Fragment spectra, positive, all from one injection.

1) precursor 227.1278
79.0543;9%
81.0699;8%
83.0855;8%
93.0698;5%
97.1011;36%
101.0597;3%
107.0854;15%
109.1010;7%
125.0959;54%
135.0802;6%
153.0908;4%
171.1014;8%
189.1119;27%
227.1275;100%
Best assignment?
Ion formula C12H19O4+; adduct and structure open. Possibly formed in the source. RT = 3.0 min.
Peak assignments: 79.0543 = C6H7+; 81.0699 = C6H9+; 83.0855 = C6H11+; 93.0698 = C7H9+; 97.1011 = C7H13+; 101.0597 = C5H9O2+; 107.0854 = C8H11+; 109.1010 = C8H13+; 125.0959 = C8H13O+; 135.0802 = C9H11O+; 153.0908 = C9H13O2+; 171.1014 = C9H15O3+; 189.1119 = C9H17O4+; 227.1275 = precursor

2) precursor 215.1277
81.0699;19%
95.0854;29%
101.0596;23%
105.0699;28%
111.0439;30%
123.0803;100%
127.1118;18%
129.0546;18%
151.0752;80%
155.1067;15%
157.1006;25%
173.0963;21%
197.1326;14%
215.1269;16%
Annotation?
Ion formula C11H19O4+; adduct and structure open. RT = 3.0 min.
Peak assignments: 81.0699 = C6H9+; 95.0854 = C7H11+; 101.0596 = C5H9O2+; 105.0699 = C8H9+; 111.0439 = C6H7O2+; 123.0803 = C8H11O+; 127.1118 = C8H15O+; 129.0546 = C6H9O3+; 151.0752 = C9H11O2+; 155.1067 = C9H15O2+; 215.1269 = precursor

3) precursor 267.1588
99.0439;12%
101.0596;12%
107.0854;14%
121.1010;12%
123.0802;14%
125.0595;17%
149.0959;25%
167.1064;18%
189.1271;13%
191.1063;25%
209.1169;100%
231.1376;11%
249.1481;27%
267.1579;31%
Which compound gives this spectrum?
Ion formula C15H23O4+; adduct and structure open. RT = 3.0 min.
Peak assignments: 99.0439 = C5H7O2+; 101.0596 = C5H9O2+; 107.0854 = C8H11+; 121.1010 = C9H13+; 123.0802 = C8H11O+; 125.0595 = C7H9O2+; 149.0959 = C10H13O+; 167.1064 = C10H15O2+; 189.1271 = C13H17O+; 191.1063 = C12H15O2+; 209.1169 = C12H17O3+; 231.1376 = C15H19O2+; 249.1481 = C15H21O3+; 267.1579 = precursor

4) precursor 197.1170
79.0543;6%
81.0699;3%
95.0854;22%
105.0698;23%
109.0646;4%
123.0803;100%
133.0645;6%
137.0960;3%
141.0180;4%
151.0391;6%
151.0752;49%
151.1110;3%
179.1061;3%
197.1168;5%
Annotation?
Ion formula C11H17O3+; adduct and structure open. RT = 3.0 min.
Peak assignments: 79.0543 = C6H7+; 95.0854 = C7H11+; 105.0698 = C8H9+; 123.0803 = C8H11O+; 133.0645 = C9H9O+; 151.0752 = C9H11O2+; 197.1168 = precursor

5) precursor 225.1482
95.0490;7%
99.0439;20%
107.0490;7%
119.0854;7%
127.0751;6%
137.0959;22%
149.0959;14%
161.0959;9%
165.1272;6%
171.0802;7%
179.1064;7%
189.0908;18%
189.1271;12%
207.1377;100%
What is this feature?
C13H21O3+; most likely C13H20O3 as [M+H]+. No structure assigned. RT = 3.1 min.
Peak assignments: 95.0490 = C6H7O+; 99.0439 = C5H7O2+; 107.0490 = C7H7O+; 119.0854 = C9H11+; 127.0751 = C7H11O2+; 137.0959 = C9H13O+; 149.0959 = C10H13O+; 161.0959 = C11H13O+; 165.1272 = C11H17O+; 179.1064 = C11H15O2+; 189.1271 = C13H17O+; 207.1377 = C13H19O2+

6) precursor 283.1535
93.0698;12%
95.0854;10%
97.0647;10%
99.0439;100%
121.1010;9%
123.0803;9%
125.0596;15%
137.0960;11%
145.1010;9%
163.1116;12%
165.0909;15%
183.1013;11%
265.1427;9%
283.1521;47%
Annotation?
Ion formula C15H23O5+; adduct and structure open. RT = 3.1 min.
Peak assignments: 93.0698 = C7H9+; 95.0854 = C7H11+; 97.0647 = C6H9O+; 99.0439 = C5H7O2+; 121.1010 = C9H13+; 123.0803 = C8H11O+; 125.0596 = C7H9O2+; 137.0960 = C9H13O+; 145.1010 = C11H13+; 163.1116 = C11H15O+; 165.0909 = C10H13O2+; 183.1013 = C10H15O3+; 265.1427 = C15H21O4+; 283.1521 = precursor

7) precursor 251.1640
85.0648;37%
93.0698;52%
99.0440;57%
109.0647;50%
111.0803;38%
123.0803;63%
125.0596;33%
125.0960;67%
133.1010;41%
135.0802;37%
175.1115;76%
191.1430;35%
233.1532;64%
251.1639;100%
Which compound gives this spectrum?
C15H23O3+; most likely C15H22O3 as [M+H]+. No structure assigned. RT = 3.1 min.
Peak assignments: 85.0648 = C5H9O+; 93.0698 = C7H9+; 99.0440 = C5H7O2+; 109.0647 = C7H9O+; 111.0803 = C7H11O+; 123.0803 = C8H11O+; 125.0596 = C7H9O2+; 125.0960 = C8H13O+; 133.1010 = C10H13+; 135.0802 = C9H11O+; 175.1115 = C12H15O+; 191.1430 = C13H19O+; 233.1532 = C15H21O2+; 251.1639 = precursor

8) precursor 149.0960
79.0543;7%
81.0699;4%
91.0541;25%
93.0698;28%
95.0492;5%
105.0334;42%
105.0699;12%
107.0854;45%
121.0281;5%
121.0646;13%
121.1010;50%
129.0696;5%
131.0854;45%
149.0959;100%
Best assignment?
Ion formula C10H13O+; adduct and structure open. RT = 3.1 min.
Peak assignments: 79.0543 = C6H7+; 81.0699 = C6H9+; 91.0541 = C7H7+; 93.0698 = C7H9+; 95.0492 = C6H7O+; 105.0334 = C7H5O+; 105.0699 = C8H9+; 107.0854 = C8H11+; 121.0646 = C8H9O+; 121.1010 = C9H13+; 131.0854 = C10H11+; 149.0959 = precursor

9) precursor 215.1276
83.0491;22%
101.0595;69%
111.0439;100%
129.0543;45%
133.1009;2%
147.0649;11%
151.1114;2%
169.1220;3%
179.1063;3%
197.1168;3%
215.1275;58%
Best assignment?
C11H19O4+; most likely C11H18O4 as [M+H]+. No structure assigned. RT = 3.1 min.
Chance of each structure for C11H18O4 [M+H]+: 0.09 3,3-dimethyl-1,5-dioxacycloundecane-6,11-dione, CC1(C)COC(=O)CCCCC(=O)OC1; 0.09 1,7-dioxacyclotridecane-8,13-dione, O=C1CCCCC(=O)OCCCCCO1; 0.82 other
Peak assignments: 83.0491 = C5H7O+; 101.0595 = C5H9O2+; 111.0439 = C6H7O2+; 129.0543 = C6H9O3+; 147.0649 = C6H11O4+; 215.1275 = precursor

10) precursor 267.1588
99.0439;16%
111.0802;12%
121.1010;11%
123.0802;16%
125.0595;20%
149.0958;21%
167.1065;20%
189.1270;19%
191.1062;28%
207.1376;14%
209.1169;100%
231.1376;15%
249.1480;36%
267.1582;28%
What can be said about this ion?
Ion formula C15H23O4+; adduct and structure open. RT = 3.1 min.
Peak assignments: 99.0439 = C5H7O2+; 111.0802 = C7H11O+; 121.1010 = C9H13+; 123.0802 = C8H11O+; 125.0595 = C7H9O2+; 149.0958 = C10H13O+; 167.1065 = C10H15O2+; 189.1270 = C13H17O+; 191.1062 = C12H15O2+; 207.1376 = C13H19O2+; 209.1169 = C12H17O3+; 231.1376 = C15H19O2+; 249.1480 = C15H21O3+; 267.1582 = precursor

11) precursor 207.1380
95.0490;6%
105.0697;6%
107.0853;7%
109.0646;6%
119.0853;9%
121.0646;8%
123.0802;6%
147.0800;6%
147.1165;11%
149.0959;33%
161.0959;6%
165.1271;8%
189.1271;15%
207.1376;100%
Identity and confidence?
Ion formula C13H19O2+; adduct and structure open. RT = 3.2 min.
Peak assignments: 95.0490 = C6H7O+; 105.0697 = C8H9+; 107.0853 = C8H11+; 109.0646 = C7H9O+; 119.0853 = C9H11+; 121.0646 = C8H9O+; 123.0802 = C8H11O+; 147.0800 = C10H11O+; 147.1165 = C11H15+; 149.0959 = C10H13O+; 161.0959 = C11H13O+; 165.1271 = C11H17O+; 189.1271 = C13H17O+; 207.1376 = precursor

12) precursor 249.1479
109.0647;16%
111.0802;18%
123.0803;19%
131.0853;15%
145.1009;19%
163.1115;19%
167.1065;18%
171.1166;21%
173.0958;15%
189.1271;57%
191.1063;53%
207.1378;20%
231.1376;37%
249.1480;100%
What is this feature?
Ion formula C15H21O3+; adduct and structure open. RT = 3.2 min.
Peak assignments: 109.0647 = C7H9O+; 111.0802 = C7H11O+; 123.0803 = C8H11O+; 131.0853 = C10H11+; 145.1009 = C11H13+; 163.1115 = C11H15O+; 167.1065 = C10H15O2+; 171.1166 = C13H15+; 173.0958 = C12H13O+; 189.1271 = C13H17O+; 191.1063 = C12H15O2+; 207.1378 = C13H19O2+; 231.1376 = C15H19O2+; 249.1480 = precursor

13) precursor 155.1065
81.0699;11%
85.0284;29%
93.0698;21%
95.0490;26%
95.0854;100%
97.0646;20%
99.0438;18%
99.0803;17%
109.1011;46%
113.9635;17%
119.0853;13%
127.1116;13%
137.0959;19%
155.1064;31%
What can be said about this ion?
Ion formula C9H15O2+; adduct and structure open. RT = 3.2 min.
Peak assignments: 81.0699 = C6H9+; 85.0284 = C4H5O2+; 93.0698 = C7H9+; 95.0490 = C6H7O+; 95.0854 = C7H11+; 97.0646 = C6H9O+; 99.0438 = C5H7O2+; 99.0803 = C6H11O+; 109.1011 = C8H13+; 119.0853 = C9H11+; 127.1116 = C8H15O+; 137.0959 = C9H13O+; 155.1064 = precursor

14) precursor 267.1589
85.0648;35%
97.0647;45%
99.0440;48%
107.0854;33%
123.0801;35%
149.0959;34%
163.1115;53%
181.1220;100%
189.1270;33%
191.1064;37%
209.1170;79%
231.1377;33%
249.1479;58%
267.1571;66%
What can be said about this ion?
Ion formula C15H23O4+; adduct and structure open. RT = 3.2 min.
Peak assignments: 85.0648 = C5H9O+; 97.0647 = C6H9O+; 99.0440 = C5H7O2+; 107.0854 = C8H11+; 123.0801 = C8H11O+; 149.0959 = C10H13O+; 163.1115 = C11H15O+; 181.1220 = C11H17O2+; 189.1270 = C13H17O+; 191.1064 = C12H15O2+; 209.1170 = C12H17O3+; 231.1377 = C15H19O2+; 249.1479 = C15H21O3+; 267.1571 = precursor

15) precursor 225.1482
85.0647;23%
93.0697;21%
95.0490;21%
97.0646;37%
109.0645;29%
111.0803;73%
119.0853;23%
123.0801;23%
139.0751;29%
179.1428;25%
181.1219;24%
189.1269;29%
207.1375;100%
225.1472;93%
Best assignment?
C13H21O3+; most likely C13H20O3 as [M+H]+. No structure assigned. RT = 3.2 min.
Chance of each structure for C13H20O3 [M+H]+: 0.06 8-methyl-2,7,12-trioxatricyclo[9.4.0.03,8]pentadec-9-ene, CC12C=CC3OCCCC3OC1CCCO2; 0.04 2,7,11-trioxatricyclo[8.6.0.03,8]hexadec-14-ene, C1=CCC2OC3CCCOC3CC2OCC1; 0.90 other
Peak assignments: 85.0647 = C5H9O+; 93.0697 = C7H9+; 95.0490 = C6H7O+; 97.0646 = C6H9O+; 109.0645 = C7H9O+; 111.0803 = C7H11O+; 119.0853 = C9H11+; 123.0801 = C8H11O+; 139.0751 = C8H11O2+; 179.1428 = C12H19O+; 181.1219 = C11H17O2+; 189.1269 = C13H17O+; 207.1375 = C13H19O2+; 225.1472 = precursor

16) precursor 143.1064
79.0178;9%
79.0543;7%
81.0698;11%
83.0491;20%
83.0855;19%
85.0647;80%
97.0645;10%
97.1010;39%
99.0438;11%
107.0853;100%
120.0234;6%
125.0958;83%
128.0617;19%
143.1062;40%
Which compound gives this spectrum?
C8H15O2+; most likely C8H14O2 as [M+H]+. No structure assigned. RT = 3.2 min.
Peak assignments: 79.0543 = C6H7+; 81.0698 = C6H9+; 83.0491 = C5H7O+; 83.0855 = C6H11+; 85.0647 = C5H9O+; 97.0645 = C6H9O+; 97.1010 = C7H13+; 99.0438 = C5H7O2+; 107.0853 = C8H11+; 125.0958 = C8H13O+; 143.1062 = precursor

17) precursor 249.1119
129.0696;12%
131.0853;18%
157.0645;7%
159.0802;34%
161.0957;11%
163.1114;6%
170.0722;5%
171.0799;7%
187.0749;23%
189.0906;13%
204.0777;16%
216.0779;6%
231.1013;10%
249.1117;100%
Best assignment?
Ion formula C14H17O4+; adduct and structure open. RT = 3.3 min.
Peak assignments: 129.0696 = C10H9+; 131.0853 = C10H11+; 157.0645 = C11H9O+; 159.0802 = C11H11O+; 161.0957 = C11H13O+; 163.1114 = C11H15O+; 170.0722 = C12H10O+•; 171.0799 = C12H11O+; 187.0749 = C12H11O2+; 189.0906 = C12H13O2+; 204.0777 = C12H12O3+•; 216.0779 = C13H12O3+•; 231.1013 = C14H15O3+; 249.1117 = precursor

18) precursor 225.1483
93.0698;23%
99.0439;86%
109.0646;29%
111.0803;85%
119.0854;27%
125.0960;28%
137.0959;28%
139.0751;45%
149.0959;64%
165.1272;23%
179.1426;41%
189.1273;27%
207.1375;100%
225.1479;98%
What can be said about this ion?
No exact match. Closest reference: 2-(6-hydroxy-6-methyloctyl)-2H-furan-5-one, CCC(C)(O)CCCCCC1C=CC(=O)O1 ([M+H-H2O]+ 209.1536), shifted by +15.9949 (+O). (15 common, 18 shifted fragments) That gives C13H21O3+. The formula is firmer than the structure. RT = 3.4 min.
Peak assignments: 93.0698 = C7H9+; 99.0439 = C5H7O2+; 109.0646 = C7H9O+; 111.0803 = C7H11O+; 119.0854 = C9H11+; 125.0960 = C8H13O+; 137.0959 = C9H13O+; 139.0751 = C8H11O2+; 149.0959 = C10H13O+; 165.1272 = C11H17O+; 179.1426 = C12H19O+; 189.1273 = C13H17O+; 207.1375 = C13H19O2+; 225.1479 = precursor

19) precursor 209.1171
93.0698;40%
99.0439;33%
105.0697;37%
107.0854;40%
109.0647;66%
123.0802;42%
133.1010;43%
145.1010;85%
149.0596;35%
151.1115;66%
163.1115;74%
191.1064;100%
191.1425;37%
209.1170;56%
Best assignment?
Ion formula C12H17O3+; adduct and structure open. RT = 3.4 min.
Peak assignments: 93.0698 = C7H9+; 99.0439 = C5H7O2+; 105.0697 = C8H9+; 107.0854 = C8H11+; 109.0647 = C7H9O+; 123.0802 = C8H11O+; 133.1010 = C10H13+; 145.1010 = C11H13+; 149.0596 = C9H9O2+; 151.1115 = C10H15O+; 163.1115 = C11H15O+; 191.1064 = C12H15O2+; 209.1170 = precursor

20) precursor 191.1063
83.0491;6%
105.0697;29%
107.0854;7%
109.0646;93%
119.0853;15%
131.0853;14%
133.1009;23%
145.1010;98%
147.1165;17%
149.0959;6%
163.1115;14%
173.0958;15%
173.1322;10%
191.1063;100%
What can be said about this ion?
Ion formula C12H15O2+; adduct and structure open. RT = 3.4 min.
Peak assignments: 83.0491 = C5H7O+; 105.0697 = C8H9+; 107.0854 = C8H11+; 109.0646 = C7H9O+; 119.0853 = C9H11+; 131.0853 = C10H11+; 133.1009 = C10H13+; 145.1010 = C11H13+; 147.1165 = C11H15+; 149.0959 = C10H13O+; 163.1115 = C11H15O+; 173.0958 = C12H13O+; 191.1063 = precursor

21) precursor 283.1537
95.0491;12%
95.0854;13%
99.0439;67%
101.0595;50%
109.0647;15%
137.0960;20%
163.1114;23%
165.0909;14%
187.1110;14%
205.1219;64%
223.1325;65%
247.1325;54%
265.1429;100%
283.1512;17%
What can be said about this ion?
Ion formula C15H23O5+; adduct and structure open. RT = 3.4 min.
Peak assignments: 95.0491 = C6H7O+; 95.0854 = C7H11+; 99.0439 = C5H7O2+; 101.0595 = C5H9O2+; 109.0647 = C7H9O+; 137.0960 = C9H13O+; 163.1114 = C11H15O+; 165.0909 = C10H13O2+; 187.1110 = C13H15O+; 205.1219 = C13H17O2+; 223.1325 = C13H19O3+; 247.1325 = C15H19O3+; 265.1429 = C15H21O4+; 283.1512 = precursor

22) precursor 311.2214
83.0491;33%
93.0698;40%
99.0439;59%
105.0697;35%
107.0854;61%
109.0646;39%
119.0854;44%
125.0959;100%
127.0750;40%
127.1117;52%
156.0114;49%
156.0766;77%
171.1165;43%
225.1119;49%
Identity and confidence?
Ion formula C18H31O4+; adduct and structure open. RT = 3.4 min.
Peak assignments: 83.0491 = C5H7O+; 93.0698 = C7H9+; 99.0439 = C5H7O2+; 105.0697 = C8H9+; 107.0854 = C8H11+; 109.0646 = C7H9O+; 119.0854 = C9H11+; 125.0959 = C8H13O+; 127.0750 = C7H11O2+; 127.1117 = C8H15O+; 171.1165 = C13H15+; 225.1119 = C12H17O4+

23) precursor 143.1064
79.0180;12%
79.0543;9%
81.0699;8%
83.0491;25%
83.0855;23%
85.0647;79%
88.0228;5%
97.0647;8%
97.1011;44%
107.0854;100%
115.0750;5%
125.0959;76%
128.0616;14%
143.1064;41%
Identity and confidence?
Ion formula C8H15O2+; adduct and structure open. RT = 3.4 min.
Peak assignments: 79.0543 = C6H7+; 81.0699 = C6H9+; 83.0491 = C5H7O+; 83.0855 = C6H11+; 85.0647 = C5H9O+; 97.0647 = C6H9O+; 97.1011 = C7H13+; 107.0854 = C8H11+; 115.0750 = C6H11O2+; 125.0959 = C8H13O+; 143.1064 = precursor

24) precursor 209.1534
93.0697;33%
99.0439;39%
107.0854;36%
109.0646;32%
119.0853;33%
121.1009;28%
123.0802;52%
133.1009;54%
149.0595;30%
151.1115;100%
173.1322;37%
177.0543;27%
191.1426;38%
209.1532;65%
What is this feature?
Ion formula C13H21O2+; adduct and structure open. RT = 3.4 min.
Peak assignments: 93.0697 = C7H9+; 99.0439 = C5H7O2+; 107.0854 = C8H11+; 109.0646 = C7H9O+; 119.0853 = C9H11+; 121.1009 = C9H13+; 123.0802 = C8H11O+; 133.1009 = C10H13+; 151.1115 = C10H15O+; 173.1322 = C13H17+; 191.1426 = C13H19O+; 209.1532 = precursor

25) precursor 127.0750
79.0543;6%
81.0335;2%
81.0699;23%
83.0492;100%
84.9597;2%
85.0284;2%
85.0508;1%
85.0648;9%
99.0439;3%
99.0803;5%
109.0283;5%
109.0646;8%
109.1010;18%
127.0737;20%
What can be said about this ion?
Ion formula C7H11O2+; adduct and structure open. RT = 3.4 min.
Peak assignments: 79.0543 = C6H7+; 81.0699 = C6H9+; 83.0492 = C5H7O+; 85.0648 = C5H9O+; 99.0803 = C6H11O+; 109.0646 = C7H9O+; 127.0737 = precursor

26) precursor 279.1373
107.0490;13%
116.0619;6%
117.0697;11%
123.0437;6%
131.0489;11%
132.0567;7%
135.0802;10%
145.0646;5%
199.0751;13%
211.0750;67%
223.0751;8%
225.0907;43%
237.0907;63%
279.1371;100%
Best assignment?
Ion formula C19H19O2+; adduct and structure open. RT = 3.4 min.
Peak assignments: 107.0490 = C7H7O+; 117.0697 = C9H9+; 123.0437 = C7H7O2+; 131.0489 = C9H7O+; 132.0567 = C9H8O+•; 135.0802 = C9H11O+; 145.0646 = C10H9O+; 199.0751 = C13H11O2+; 211.0750 = C14H11O2+; 223.0751 = C15H11O2+; 225.0907 = C15H13O2+; 237.0907 = C16H13O2+; 279.1371 = precursor

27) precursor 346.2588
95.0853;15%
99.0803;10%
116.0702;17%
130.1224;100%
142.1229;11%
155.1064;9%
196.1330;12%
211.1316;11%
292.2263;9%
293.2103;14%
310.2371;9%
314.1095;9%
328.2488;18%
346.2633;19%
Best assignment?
C18H36NO5+; most likely C18H35NO5 as [M+H]+. No structure assigned. RT = 3.4 min.
Peak assignments: 95.0853 = C7H11+; 99.0803 = C6H11O+; 116.0702 = C5H10NO2+; 130.1224 = C7H16NO+; 142.1229 = C8H16NO+; 155.1064 = C9H15O2+; 292.2263 = C18H30NO2+; 293.2103 = C18H29O3+; 310.2371 = C18H32NO3+; 328.2488 = C18H34NO4+

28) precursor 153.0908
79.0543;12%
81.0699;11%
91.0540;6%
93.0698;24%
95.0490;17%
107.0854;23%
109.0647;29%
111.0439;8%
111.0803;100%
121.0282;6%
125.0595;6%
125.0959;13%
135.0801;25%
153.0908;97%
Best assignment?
Ion formula C9H13O2+; adduct and structure open. RT = 3.5 min.
Peak assignments: 79.0543 = C6H7+; 81.0699 = C6H9+; 91.0540 = C7H7+; 93.0698 = C7H9+; 95.0490 = C6H7O+; 107.0854 = C8H11+; 109.0647 = C7H9O+; 111.0439 = C6H7O2+; 111.0803 = C7H11O+; 125.0595 = C7H9O2+; 125.0959 = C8H13O+; 135.0801 = C9H11O+; 153.0908 = precursor

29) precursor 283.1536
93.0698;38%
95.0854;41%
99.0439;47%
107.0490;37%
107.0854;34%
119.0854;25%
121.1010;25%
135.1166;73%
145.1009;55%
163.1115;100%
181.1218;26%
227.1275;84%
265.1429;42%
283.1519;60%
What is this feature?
Ion formula C15H23O5+; adduct and structure open. RT = 3.5 min.
Peak assignments: 93.0698 = C7H9+; 95.0854 = C7H11+; 99.0439 = C5H7O2+; 107.0490 = C7H7O+; 107.0854 = C8H11+; 119.0854 = C9H11+; 121.1010 = C9H13+; 135.1166 = C10H15+; 145.1009 = C11H13+; 163.1115 = C11H15O+; 181.1218 = C11H17O2+; 227.1275 = C12H19O4+; 265.1429 = C15H21O4+; 283.1519 = precursor

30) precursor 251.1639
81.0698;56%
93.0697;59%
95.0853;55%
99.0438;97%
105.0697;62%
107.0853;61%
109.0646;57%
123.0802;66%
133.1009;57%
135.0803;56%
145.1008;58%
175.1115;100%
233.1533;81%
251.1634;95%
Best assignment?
Ion formula C15H23O3+; adduct and structure open. RT = 3.5 min.
Peak assignments: 81.0698 = C6H9+; 93.0697 = C7H9+; 95.0853 = C7H11+; 99.0438 = C5H7O2+; 105.0697 = C8H9+; 107.0853 = C8H11+; 109.0646 = C7H9O+; 123.0802 = C8H11O+; 133.1009 = C10H13+; 135.0803 = C9H11O+; 145.1008 = C11H13+; 175.1115 = C12H15O+; 233.1533 = C15H21O2+; 251.1634 = precursor

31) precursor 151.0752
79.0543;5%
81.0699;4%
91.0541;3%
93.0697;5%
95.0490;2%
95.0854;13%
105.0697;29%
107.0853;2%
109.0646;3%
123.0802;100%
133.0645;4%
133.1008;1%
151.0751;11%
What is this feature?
Ion formula C9H11O2+; adduct and structure open. RT = 3.5 min.
Peak assignments: 79.0543 = C6H7+; 81.0699 = C6H9+; 93.0697 = C7H9+; 95.0854 = C7H11+; 105.0697 = C8H9+; 123.0802 = C8H11O+; 133.0645 = C9H9O+; 151.0751 = precursor

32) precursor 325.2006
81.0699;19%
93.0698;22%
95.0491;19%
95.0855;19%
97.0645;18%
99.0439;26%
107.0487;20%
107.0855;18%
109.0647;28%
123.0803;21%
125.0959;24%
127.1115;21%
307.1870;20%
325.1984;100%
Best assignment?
Ion formula C18H29O5+; adduct and structure open. RT = 3.6 min.
Peak assignments: 81.0699 = C6H9+; 93.0698 = C7H9+; 95.0491 = C6H7O+; 95.0855 = C7H11+; 97.0645 = C6H9O+; 99.0439 = C5H7O2+; 107.0487 = C7H7O+; 107.0855 = C8H11+; 109.0647 = C7H9O+; 123.0803 = C8H11O+; 125.0959 = C8H13O+; 127.1115 = C8H15O+; 325.1984 = precursor

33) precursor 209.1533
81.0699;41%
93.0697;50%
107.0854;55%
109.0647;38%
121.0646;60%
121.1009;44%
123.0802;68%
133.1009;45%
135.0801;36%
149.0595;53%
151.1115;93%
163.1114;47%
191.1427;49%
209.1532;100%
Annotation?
Ion formula C13H21O2+; adduct and structure open. RT = 3.6 min.
Peak assignments: 81.0699 = C6H9+; 93.0697 = C7H9+; 107.0854 = C8H11+; 109.0647 = C7H9O+; 121.0646 = C8H9O+; 121.1009 = C9H13+; 123.0802 = C8H11O+; 133.1009 = C10H13+; 135.0801 = C9H11O+; 151.1115 = C10H15O+; 163.1114 = C11H15O+; 191.1427 = C13H19O+; 209.1532 = precursor

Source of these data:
Species named by the depositors: Homo sapiens
Acquired on: Q Exactive
Preparation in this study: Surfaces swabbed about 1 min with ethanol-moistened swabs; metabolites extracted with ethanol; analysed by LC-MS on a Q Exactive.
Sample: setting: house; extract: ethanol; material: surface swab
Dataset: Homechem LCMS data
